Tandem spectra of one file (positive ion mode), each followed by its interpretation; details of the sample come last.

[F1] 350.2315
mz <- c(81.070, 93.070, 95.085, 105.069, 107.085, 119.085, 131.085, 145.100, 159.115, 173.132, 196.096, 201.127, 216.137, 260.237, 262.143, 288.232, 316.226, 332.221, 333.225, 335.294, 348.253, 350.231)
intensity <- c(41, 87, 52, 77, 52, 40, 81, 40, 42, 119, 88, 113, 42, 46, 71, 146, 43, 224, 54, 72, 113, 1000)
label <- c("C6H9+", "C7H9+", "C7H11+", "C8H9+", "C8H11+", "C9H11+", "C10H11+", "C11H13+", NA, "C13H17+ (loss of C7H15NO4)", "C10H14NO3+ (loss of C10H18O)", "C14H17O+ (loss of C6H15NO3)", NA, "C18H30N+ (loss of C2H2O4)", "C15H20NO3+ (loss of C5H12O)", "C19H30NO+ (loss of CH2O3)", NA, "C20H30NO3+ (loss of H2O)", NA, NA, NA, "C20H32NO4+ precursor")
Best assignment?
The ion is C20H32NO4+. Retention time: 13.4 min.

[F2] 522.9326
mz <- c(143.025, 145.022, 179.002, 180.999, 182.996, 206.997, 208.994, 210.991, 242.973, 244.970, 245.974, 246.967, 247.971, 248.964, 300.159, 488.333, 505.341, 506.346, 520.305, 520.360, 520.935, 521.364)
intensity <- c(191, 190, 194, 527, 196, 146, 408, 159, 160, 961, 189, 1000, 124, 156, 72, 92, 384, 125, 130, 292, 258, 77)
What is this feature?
Not annotated. Retention time: 13.4 min.

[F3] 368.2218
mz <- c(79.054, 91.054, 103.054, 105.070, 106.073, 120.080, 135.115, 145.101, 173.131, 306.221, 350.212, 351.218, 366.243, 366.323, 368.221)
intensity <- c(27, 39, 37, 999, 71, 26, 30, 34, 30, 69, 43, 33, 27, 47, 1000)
label <- c(NA, NA, NA, "C8H9+", NA, NA, NA, NA, NA, "C22H28N+ (loss of CH2O3)", "C23H28NO2+ (loss of H2O)", NA, NA, NA, "C23H30NO3+ precursor")
Best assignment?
The ion is C23H30NO3+. Likely class: Prenol lipids. Retention time: 13.5 min.

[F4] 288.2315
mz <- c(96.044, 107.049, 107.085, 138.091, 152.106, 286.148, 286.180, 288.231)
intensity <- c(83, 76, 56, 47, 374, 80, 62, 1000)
label <- c("C5H6NO+ (loss of C14H24)", "C7H7O+ (loss of C12H23N)", "C8H11+ (loss of C11H19NO)", "C8H12NO+ (loss of C11H18)", "C9H14NO+ (loss of C10H16)", NA, NA, "C19H30NO+ precursor")
Which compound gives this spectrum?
The ion is C19H30NO+. Retention time: 13.5 min.

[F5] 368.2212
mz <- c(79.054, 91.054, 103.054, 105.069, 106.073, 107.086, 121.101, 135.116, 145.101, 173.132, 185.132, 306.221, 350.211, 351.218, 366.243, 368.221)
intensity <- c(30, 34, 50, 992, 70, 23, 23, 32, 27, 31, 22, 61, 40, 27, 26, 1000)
label <- c(NA, NA, "C8H7+", "C8H9+", NA, NA, NA, NA, NA, NA, NA, "C22H28N+ (loss of CH2O3)", NA, NA, NA, "C23H30NO3+ precursor")
What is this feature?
The ion is C23H30NO3+. Retention time: 13.5 min.

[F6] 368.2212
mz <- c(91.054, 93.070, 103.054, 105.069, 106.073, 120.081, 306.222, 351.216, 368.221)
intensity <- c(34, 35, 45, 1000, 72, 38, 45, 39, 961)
label <- c(NA, NA, "C8H7+", "C8H9+", NA, NA, "C22H28N+ (loss of CH2O3)", NA, "C23H30NO3+ precursor")
Identity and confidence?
The ion is C23H30NO3+. Likely class: Prenol lipids. Retention time: 13.5 min.

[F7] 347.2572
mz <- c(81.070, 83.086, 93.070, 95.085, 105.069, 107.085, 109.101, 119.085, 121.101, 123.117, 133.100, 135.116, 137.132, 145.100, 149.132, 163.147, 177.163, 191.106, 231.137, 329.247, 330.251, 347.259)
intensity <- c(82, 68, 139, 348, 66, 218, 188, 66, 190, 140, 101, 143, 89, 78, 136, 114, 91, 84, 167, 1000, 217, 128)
label <- c("C6H9+", "C6H11+", "C7H9+", "C7H11+", "C8H9+", "C8H11+", "C8H13+", "C9H11+", NA, "C9H15+", "C10H13+", NA, "C10H17+", "C11H13+", "C11H17+ (loss of C11H18O3)", "C12H19+ (loss of C10H16O3)", "C13H21+ (loss of C9H14O3)", "C12H15O2+ (loss of C10H20O)", "C15H19O2+ (loss of C7H16O)", "C22H33O2+ (loss of H2O)", NA, "C22H35O3+ precursor")
What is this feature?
The ion is C22H35O3+. Retention time: 13.5 min.

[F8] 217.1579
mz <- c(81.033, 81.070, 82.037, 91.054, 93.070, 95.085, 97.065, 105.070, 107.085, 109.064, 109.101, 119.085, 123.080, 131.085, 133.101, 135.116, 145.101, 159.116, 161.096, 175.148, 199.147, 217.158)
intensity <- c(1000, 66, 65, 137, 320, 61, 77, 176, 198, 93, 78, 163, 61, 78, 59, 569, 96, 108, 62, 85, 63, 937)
label <- c("C5H5O+ (loss of C10H16)", "C6H9+ (loss of C9H12O)", NA, "C7H7+ (loss of C8H14O)", "C7H9+ (loss of C8H12O)", "C7H11+ (loss of C8H10O)", "C6H9O+ (loss of C9H12)", "C8H9+ (loss of C7H12O)", "C8H11+ (loss of C7H10O)", "C7H9O+ (loss of C8H12)", "C8H13+ (loss of C7H8O)", "C9H11+ (loss of C6H10O)", "C8H11O+ (loss of C7H10)", "C10H11+ (loss of C5H10O)", "C10H13+ (loss of C5H8O)", NA, "C11H13+ (loss of C4H8O)", "C12H15+ (loss of C3H6O)", "C11H13O+ (loss of C4H8)", "C13H19+ (loss of C2H2O)", "C15H19+ (loss of H2O)", "C15H21O+ precursor")
Identity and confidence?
The ion is C15H21O+. Retention time: 13.6 min.

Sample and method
Source: Dysidea (sponge)
Extract: dichloromethane-methanol (1:1)
Material: frozen sponge tissue
Method: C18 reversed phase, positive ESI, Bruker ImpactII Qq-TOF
Setting: Solomon Islands
Study: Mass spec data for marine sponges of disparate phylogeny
Keywords: Marine sponge, Natural products
MassIVE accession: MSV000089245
